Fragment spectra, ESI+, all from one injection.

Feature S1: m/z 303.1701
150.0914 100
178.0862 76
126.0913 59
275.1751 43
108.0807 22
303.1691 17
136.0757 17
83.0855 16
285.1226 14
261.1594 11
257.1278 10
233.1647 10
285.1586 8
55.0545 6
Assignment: The ion is C17H23N2O3+. tR 11.6 min.
Peaks: 303.1691: precursor | 285.1586: C17H21N2O2+ (loss of H2O) | 275.1751: C16H23N2O2+ (loss of CO) | 261.1594: C15H21N2O2+ (loss of C2H2O) | 257.1278: C15H17N2O2+ (loss of C2H6O) | 233.1647: C14H21N2O+ (loss of C3H2O2) | 178.0862: C10H12NO2+ | 150.0914: C9H12NO+ | 136.0757: C8H10NO+ | 126.0913: C7H12NO+ | 108.0807: C7H10N+ | 83.0855: C6H11+ | 55.0545: C4H7+

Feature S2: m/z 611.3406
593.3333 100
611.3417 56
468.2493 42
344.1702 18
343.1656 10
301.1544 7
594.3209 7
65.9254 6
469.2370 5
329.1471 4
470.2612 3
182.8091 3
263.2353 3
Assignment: C33H47N4O7+; most likely C33H46N4O7 as [M+H]+. No structure assigned. tR 11.4 min.
Peaks: 611.3417: precursor | 593.3333: C33H45N4O6+ (loss of H2O) | 469.2370: C31H33O4+ | 468.2493: C26H34N3O5+ | 344.1702: C16H26NO7+ | 343.1656: C19H23N2O4+ | 301.1544: C17H21N2O3+
Possible structures for C33H46N4O7 [M+H]+ (probability): CCC1C(C=C2NC(Cc3[nH]c(CC4NC(=O)C(C(C)O)=C4C)c(C)c3CCC(=O)O)=C(CCC(=O)O)C2C)NC(=O)C1C: 0.05 | CC=C1C(O)NC(Cc2[nH]c(C=c3[nH]c(=C(O)C4NC(=O)C(C)C4CC)c(C)c3CCC(=O)O)c(CCC(=O)O)c2C)C1C: 0.05 | something else: 0.90

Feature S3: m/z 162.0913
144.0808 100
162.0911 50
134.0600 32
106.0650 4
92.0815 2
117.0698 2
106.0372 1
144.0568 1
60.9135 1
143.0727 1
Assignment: C10H12NO+; most likely C10H11NO as [M+H]+. No structure assigned. tR 11.6 min.
Peaks: 162.0911: precursor | 144.0808: C10H10N+ (loss of H2O) | 134.0600: C8H8NO+ (loss of C2H4)
Possible structures for C10H11NO [M+H]+ (probability): Indole-3-ethanol, OCCc1c[nH]c2ccccc12: 0.16 | 6-methyl-2,3-dihydro-1H-quinolin-4-one, Cc1ccc2c(c1)C(=O)CCN2: 0.04 | something else: 0.80

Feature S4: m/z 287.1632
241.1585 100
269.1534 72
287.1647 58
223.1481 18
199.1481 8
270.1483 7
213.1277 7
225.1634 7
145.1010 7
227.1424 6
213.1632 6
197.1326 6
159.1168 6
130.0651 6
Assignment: The ion is C18H23O3+. tR 11.6 min.
Peaks: 287.1647: precursor | 269.1534: C18H21O2+ (loss of H2O) | 241.1585: C17H21O+ (loss of CH2O2) | 227.1424: C16H19O+ (loss of C2H4O2) | 225.1634: C17H21+ (loss of CH2O3) | 223.1481: C17H19+ (loss of CH2O2 + H2O) | 213.1632: C16H21+ (loss of C2H2O3) | 213.1277: C15H17O+ (loss of C3H6O2) | 199.1481: C15H19+ (loss of C3H4O3) | 197.1326: C15H17+ (loss of C3H6O3) | 159.1168: C12H15+ | 145.1010: C11H13+

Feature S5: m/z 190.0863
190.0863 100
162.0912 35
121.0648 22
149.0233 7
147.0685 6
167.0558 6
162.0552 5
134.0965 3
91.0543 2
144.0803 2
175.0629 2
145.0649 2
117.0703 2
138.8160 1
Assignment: The ion is C11H12NO2+. tR 11.4 min.
Peaks: 190.0863: precursor | 162.0912: C10H12NO+ (loss of CO) | 162.0552: C9H8NO2+ (loss of C2H4) | 147.0685: C9H9NO+• | 145.0649: C10H9O+ (loss of CH3NO) | 144.0803: C10H10N+ (loss of CH2O2) | 134.0965: C9H12N+ (loss of C2O2) | 121.0648: C8H9O+ (loss of C3H3NO) | 117.0703: C9H9+ (loss of C2H3NO2) | 91.0543: C7H7+ (loss of C4H5NO2)

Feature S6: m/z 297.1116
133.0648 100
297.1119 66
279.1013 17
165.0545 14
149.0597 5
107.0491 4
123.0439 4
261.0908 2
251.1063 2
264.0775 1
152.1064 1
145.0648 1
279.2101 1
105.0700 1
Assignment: Level 3: related to the [M+H-H2O]+ ion of Enterolactone, O=C1OCC(Cc2cccc(O)c2)C1Cc1cccc(O)c1, with +O (+15.9949 Da). 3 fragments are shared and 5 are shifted. Ion formula C18H17O4+. Reads as an extra oxygen (hydroxylated or oxidized form). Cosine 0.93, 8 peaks. tR 11.7 min.
Peaks: 297.1119: precursor | 279.1013: C18H15O3+ (loss of H2O) | 261.0908: C18H13O2+ (loss of 2 H2O) | 251.1063: C17H15O2+ (loss of CH2O2) | 165.0545: C9H9O3+ | 149.0597: C9H9O2+ | 145.0648: C10H9O+ | 133.0648: C9H9O+ | 123.0439: C7H7O2+ | 107.0491: C7H7O+ | 105.0700: C8H9+

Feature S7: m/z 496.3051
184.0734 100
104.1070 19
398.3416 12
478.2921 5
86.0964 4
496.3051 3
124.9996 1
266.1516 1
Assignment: [M+H]+ of PC 15:0, C23H46NO8P. tR 11.4 min.
Peaks: 496.3051: precursor | 478.2921: C23H45NO7P+ (loss of H2O) | 184.0734: C5H15NO4P+ | 104.1070: C5H14NO+

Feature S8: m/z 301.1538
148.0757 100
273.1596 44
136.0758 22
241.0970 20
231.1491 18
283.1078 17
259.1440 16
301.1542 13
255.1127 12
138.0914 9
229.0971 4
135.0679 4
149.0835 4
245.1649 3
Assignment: The ion is C17H21N2O3+. tR 11.4 min.
Peaks: 301.1542: precursor | 273.1596: C16H21N2O2+ (loss of CO) | 259.1440: C15H19N2O2+ (loss of C2H2O) | 255.1127: C15H15N2O2+ (loss of C2H6O) | 241.0970: C14H13N2O2+ (loss of C3H8O) | 231.1491: C14H19N2O+ (loss of C3H2O2) | 148.0757: C9H10NO+ | 138.0914: C8H12NO+ | 136.0758: C8H10NO+

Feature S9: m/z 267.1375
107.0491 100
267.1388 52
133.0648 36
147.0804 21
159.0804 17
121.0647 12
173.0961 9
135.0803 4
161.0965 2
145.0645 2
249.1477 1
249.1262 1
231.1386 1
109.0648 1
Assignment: The ion is C18H19O2+. tR 11.7 min.
Peaks: 267.1388: precursor | 173.0961: C12H13O+ (loss of C6H6O) | 159.0804: C11H11O+ | 147.0804: C10H11O+ | 135.0803: C9H11O+ | 133.0648: C9H9O+ | 121.0647: C8H9O+ | 107.0491: C7H7O+

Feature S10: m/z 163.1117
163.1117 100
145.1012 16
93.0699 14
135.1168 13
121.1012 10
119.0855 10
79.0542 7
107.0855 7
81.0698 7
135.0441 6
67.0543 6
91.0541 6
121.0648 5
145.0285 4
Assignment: The ion is C11H15O+. tR 11.6 min.
Peaks: 163.1117: precursor | 145.1012: C11H13+ (loss of H2O) | 135.1168: C10H15+ (loss of CO) | 121.1012: C9H13+ (loss of C2H2O) | 121.0648: C8H9O+ (loss of C3H6) | 119.0855: C9H11+ (loss of C2H4O) | 107.0855: C8H11+ (loss of C3H4O) | 93.0699: C7H9+ (loss of C4H6O) | 91.0541: C7H7+ (loss of C4H8O) | 81.0698: C6H9+ (loss of C5H6O) | 79.0542: C6H7+ (loss of C5H8O) | 67.0543: C5H7+ (loss of C6H8O)

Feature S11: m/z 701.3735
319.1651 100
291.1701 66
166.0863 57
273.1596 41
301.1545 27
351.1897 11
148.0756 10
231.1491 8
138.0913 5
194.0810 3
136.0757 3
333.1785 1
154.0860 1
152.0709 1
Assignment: Not annotated. tR 11.4 min.

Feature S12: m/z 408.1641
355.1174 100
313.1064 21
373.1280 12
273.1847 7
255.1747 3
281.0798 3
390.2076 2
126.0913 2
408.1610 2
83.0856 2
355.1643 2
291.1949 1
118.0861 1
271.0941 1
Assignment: C20H26NO8+; most likely C20H22O8 as [M+NH4]+. No structure assigned. tR 11.4 min.
Peaks: 408.1610: precursor | 373.1280: C20H21O7+ (loss of H2O + NH3) | 355.1174: C20H19O6+ (loss of 2 H2O + NH3) | 313.1064: C18H17O5+ (loss of C2H9NO3) | 273.1847: C18H25O2+
Possible structures for C20H22O8 [M+NH4]+ (probability): COc1cc(CCC(=O)O)cc(-c2cc(CCC(=O)O)cc(OC)c2O)c1O: 0.19 | something else: 0.81

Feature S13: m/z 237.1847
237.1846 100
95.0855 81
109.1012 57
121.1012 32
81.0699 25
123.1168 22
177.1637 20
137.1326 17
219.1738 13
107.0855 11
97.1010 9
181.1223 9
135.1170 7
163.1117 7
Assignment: The ion is C15H25O2+. tR 11.4 min.
Peaks: 237.1846: precursor | 219.1738: C15H23O+ (loss of H2O) | 181.1223: C11H17O2+ (loss of C4H8) | 177.1637: C13H21+ (loss of C2H4O2) | 163.1117: C11H15O+ (loss of C4H10O) | 137.1326: C10H17+ | 135.1170: C10H15+ | 123.1168: C9H15+ | 121.1012: C9H13+ | 109.1012: C8H13+ | 107.0855: C8H11+ | 97.1010: C7H13+ | 95.0855: C7H11+ | 81.0699: C6H9+

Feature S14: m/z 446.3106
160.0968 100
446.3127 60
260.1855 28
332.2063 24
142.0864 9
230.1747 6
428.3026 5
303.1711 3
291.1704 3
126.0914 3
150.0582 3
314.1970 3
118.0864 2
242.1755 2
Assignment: Best ion formula, uncertain: C23H44NO7+. tR 11.6 min.
Peaks: 446.3127: precursor | 332.2063: C16H30NO6+ | 260.1855: C13H26NO4+ | 230.1747: C12H24NO3+ | 160.0968: C7H14NO3+ | 142.0864: C7H12NO2+
Possible structures for C23H43NO7 [M+H]+ (probability): CCC1CCC(C)C(OC2C(C)CC(C)C(OC3OCC(C)(O)C(NC)C3O)C2O)O1: 0.33 | something else: 0.67

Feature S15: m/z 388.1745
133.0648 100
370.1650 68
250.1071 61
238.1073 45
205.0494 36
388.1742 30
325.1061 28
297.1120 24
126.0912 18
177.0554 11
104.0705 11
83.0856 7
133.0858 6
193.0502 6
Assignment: Best ion formula, uncertain: C21H26NO6+. tR 11.3 min.
Peaks: 388.1742: precursor | 370.1650: C21H24NO5+ (loss of H2O) | 325.1061: C19H17O5+ (loss of C2H9NO) | 297.1120: C18H17O4+ (loss of C3H9NO2) | 250.1071: C13H16NO4+ | 238.1073: C12H16NO4+ | 205.0494: C11H9O4+ | 193.0502: C10H9O4+ | 177.0554: C10H9O3+ | 133.0648: C9H9O+ | 126.0912: C7H12NO+ | 104.0705: C4H10NO2+ | 83.0856: C6H11+

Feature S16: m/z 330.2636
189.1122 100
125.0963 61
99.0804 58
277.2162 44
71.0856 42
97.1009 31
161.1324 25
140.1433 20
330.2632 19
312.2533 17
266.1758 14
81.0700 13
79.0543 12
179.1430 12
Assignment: The ion is C18H36NO4+. tR 11.4 min.
Peaks: 330.2632: precursor | 312.2533: C18H34NO3+ (loss of H2O) | 277.2162: C18H29O2+ (loss of 2 H2O + NH3) | 189.1122: C9H17O4+ | 179.1430: C12H19O+ | 161.1324: C12H17+ | 125.0963: C8H13O+ | 99.0804: C6H11O+ | 97.1009: C7H13+ | 81.0700: C6H9+ | 79.0543: C6H7+ | 71.0856: C5H11+

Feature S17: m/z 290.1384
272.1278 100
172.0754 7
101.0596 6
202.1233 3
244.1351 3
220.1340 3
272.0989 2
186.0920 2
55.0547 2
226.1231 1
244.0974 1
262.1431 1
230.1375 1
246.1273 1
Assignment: The ion is C16H20NO4+. tR 11.7 min.
Peaks: 272.1278: C16H18NO3+ (loss of H2O) | 172.0754: C11H10NO+ | 101.0596: C5H9O2+

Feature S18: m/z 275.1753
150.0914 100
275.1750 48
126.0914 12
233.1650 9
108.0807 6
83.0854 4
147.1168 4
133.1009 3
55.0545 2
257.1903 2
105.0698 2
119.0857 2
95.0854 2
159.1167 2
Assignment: Best ion formula, uncertain: C16H23N2O2+. tR 11.6 min.
Peaks: 275.1750: precursor | 233.1650: C14H21N2O+ (loss of C2H2O) | 150.0914: C9H12NO+ | 126.0914: C7H12NO+ | 108.0807: C7H10N+ | 83.0854: C6H11+

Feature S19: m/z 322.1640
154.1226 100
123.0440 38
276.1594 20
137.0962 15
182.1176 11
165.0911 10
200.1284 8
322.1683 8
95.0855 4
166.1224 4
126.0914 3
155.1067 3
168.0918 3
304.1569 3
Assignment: Level 4: C17H23NO5 | [M+H]+. tR 11.4 min.
Peaks: 322.1683: precursor | 276.1594: C16H22NO3+ (loss of CH2O2) | 200.1284: C10H18NO3+ | 182.1176: C10H16NO2+ | 165.0911: C10H13O2+ | 154.1226: C9H16NO+ | 137.0962: C9H13O+ | 123.0440: C7H7O2+

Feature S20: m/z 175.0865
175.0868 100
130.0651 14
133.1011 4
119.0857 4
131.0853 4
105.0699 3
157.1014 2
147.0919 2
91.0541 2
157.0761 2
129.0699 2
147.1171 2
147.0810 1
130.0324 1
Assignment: C10H11N2O+; most likely C10H10N2O as [M+H]+. No structure assigned. tR 11.6 min.
Peaks: 175.0868: precursor | 157.0761: C10H9N2+ (loss of H2O) | 147.0919: C9H11N2+ (loss of CO) | 130.0651: C9H8N+ (loss of CH3NO) | 119.0857: C9H11+ (loss of CN2O) | 105.0699: C8H9+ (loss of C2H2N2O) | 91.0541: C7H7+ (loss of C3H4N2O)
Possible structures for C10H10N2O [M+H]+ (probability): 1,3-dihydro-5-methyl-2h-1,4-benzodiazepen-2-one, CC1=NCC(O)=Nc2ccccc21: 0.19 | indole-3-acetamide, NC(=O)Cc1c[nH]c2ccccc12: 0.04 | something else: 0.77

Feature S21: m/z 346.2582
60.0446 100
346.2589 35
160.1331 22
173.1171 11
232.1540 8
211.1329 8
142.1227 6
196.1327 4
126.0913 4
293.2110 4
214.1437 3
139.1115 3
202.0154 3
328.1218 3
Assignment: Ion C18H36NO5+; neutral C18H35NO5, RDBE 2; structure open. tR 11.5 min.
Peaks: 346.2589: precursor | 232.1540: C11H22NO4+ | 173.1171: C9H17O3+ | 160.1331: C8H18NO2+ | 142.1227: C8H16NO+ | 60.0446: C2H6NO+

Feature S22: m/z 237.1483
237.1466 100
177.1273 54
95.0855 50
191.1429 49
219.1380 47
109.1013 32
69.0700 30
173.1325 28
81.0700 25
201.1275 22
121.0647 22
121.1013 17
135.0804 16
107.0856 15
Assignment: No confident match or formula. tR 11.6 min.

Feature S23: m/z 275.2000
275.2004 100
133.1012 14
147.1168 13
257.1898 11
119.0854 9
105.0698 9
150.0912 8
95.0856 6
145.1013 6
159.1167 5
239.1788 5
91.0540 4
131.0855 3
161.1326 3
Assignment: The ion is C18H27O2+. tR 11.5 min.
Peaks: 275.2004: precursor | 257.1898: C18H25O+ (loss of H2O) | 239.1788: C18H23+ (loss of 2 H2O) | 161.1326: C12H17+ | 159.1167: C12H15+ | 147.1168: C11H15+ | 145.1013: C11H13+ | 133.1012: C10H13+ | 131.0855: C10H11+ | 119.0854: C9H11+ | 105.0698: C8H9+ | 95.0856: C7H11+ | 91.0540: C7H7+

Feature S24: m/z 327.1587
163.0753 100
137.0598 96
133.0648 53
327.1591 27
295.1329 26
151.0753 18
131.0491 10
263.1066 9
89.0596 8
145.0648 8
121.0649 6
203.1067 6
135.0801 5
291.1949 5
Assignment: The ion is C20H23O4+. tR 11.3 min.
Peaks: 327.1591: precursor | 295.1329: C19H19O3+ (loss of CH4O) | 263.1066: C18H15O2+ (loss of C2H8O2) | 203.1067: C13H15O2+ | 163.0753: C10H11O2+ | 151.0753: C9H11O2+ | 145.0648: C10H9O+ | 137.0598: C8H9O2+ | 135.0801: C9H11O+ | 133.0648: C9H9O+ | 131.0491: C9H7O+ | 121.0649: C8H9O+
Possible structures (probability): Secoisolariciresinol, COc1cc(CC(CO)C(CO)Cc2ccc(O)c(OC)c2)ccc1O as [M+H-2H2O]+: 0.30 | COc1ccc2c(c1)CC(C1COc3ccc(OC)cc3C1)CO2 as [M+H]+: 0.03 | something else: 0.67

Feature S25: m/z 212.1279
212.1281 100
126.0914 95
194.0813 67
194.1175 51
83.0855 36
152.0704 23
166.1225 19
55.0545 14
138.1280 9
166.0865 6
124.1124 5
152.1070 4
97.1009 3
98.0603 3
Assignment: The ion is C11H18NO3+. tR 11.4 min.
Peaks: 212.1281: precursor | 194.1175: C11H16NO2+ (loss of H2O) | 166.1225: C10H16NO+ (loss of CH2O2) | 166.0865: C9H12NO2+ (loss of C2H6O) | 152.1070: C9H14NO+ (loss of C2H4O2) | 152.0704: C8H10NO2+ (loss of C3H8O) | 138.1280: C9H16N+ (loss of C2H2O3) | 126.0914: C7H12NO+ (loss of C4H6O2) | 124.1124: C8H14N+ (loss of C3H4O3) | 83.0855: C6H11+ | 55.0545: C4H7+

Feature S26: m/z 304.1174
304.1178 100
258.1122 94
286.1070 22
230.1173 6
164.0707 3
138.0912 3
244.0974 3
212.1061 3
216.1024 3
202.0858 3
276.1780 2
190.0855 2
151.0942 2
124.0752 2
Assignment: The ion is C16H18NO5+. tR 11.7 min.
Peaks: 304.1178: precursor | 286.1070: C16H16NO4+ (loss of H2O) | 258.1122: C15H16NO3+ (loss of CH2O2) | 230.1173: C14H16NO2+ (loss of C2H2O3)

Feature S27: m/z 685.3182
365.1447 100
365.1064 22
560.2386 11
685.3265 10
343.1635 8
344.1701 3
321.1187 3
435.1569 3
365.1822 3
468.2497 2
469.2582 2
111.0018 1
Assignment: Unassigned. tR 11.7 min.

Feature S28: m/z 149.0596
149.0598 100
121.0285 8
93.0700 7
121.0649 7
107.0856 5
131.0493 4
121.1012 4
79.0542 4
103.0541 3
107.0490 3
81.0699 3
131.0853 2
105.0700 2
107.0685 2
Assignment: The ion is C9H9O2+. tR 11.4 min.
Peaks: 149.0598: precursor | 131.0493: C9H7O+ (loss of H2O) | 121.0649: C8H9O+ (loss of CO) | 121.0285: C7H5O2+ (loss of C2H4) | 107.0490: C7H7O+ (loss of C2H2O) | 105.0700: C8H9+ (loss of CO2) | 103.0541: C8H7+ (loss of CH2O2) | 93.0700: C7H9+ (loss of C2O2) | 79.0542: C6H7+ (loss of C3H2O2)

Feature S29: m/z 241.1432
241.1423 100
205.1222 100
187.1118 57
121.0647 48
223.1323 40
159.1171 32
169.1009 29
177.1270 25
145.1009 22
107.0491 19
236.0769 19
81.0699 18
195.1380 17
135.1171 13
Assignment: C13H21O4+; most likely C13H20O4 as [M+H]+. No structure assigned. tR 11.6 min.
Peaks: 241.1423: precursor | 223.1323: C13H19O3+ (loss of H2O) | 205.1222: C13H17O2+ (loss of 2 H2O) | 195.1380: C12H19O2+ (loss of CH2O2) | 187.1118: C13H15O+ (loss of 3 H2O) | 177.1270: C12H17O+ (loss of CH2O2 + H2O) | 169.1009: C13H13+ (loss of H8O4) | 159.1171: C12H15+ (loss of CH6O4) | 145.1009: C11H13+ (loss of C2H8O4) | 135.1171: C10H15+ | 121.0647: C8H9O+ | 107.0491: C7H7O+ | 81.0699: C6H9+

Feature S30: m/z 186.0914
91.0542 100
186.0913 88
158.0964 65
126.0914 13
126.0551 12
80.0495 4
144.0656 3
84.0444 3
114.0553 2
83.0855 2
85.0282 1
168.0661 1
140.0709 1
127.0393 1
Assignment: The ion is C12H12NO+. tR 11.4 min.
Peaks: 186.0913: precursor | 158.0964: C11H12N+ (loss of CO) | 91.0542: C7H7+ (loss of C5H5NO) | 80.0495: C5H6N+

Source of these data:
Source: Homo sapiens
Method: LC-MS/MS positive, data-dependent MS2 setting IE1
Extract: lyophilized
Material: stool
Treatment: vegan diet
Data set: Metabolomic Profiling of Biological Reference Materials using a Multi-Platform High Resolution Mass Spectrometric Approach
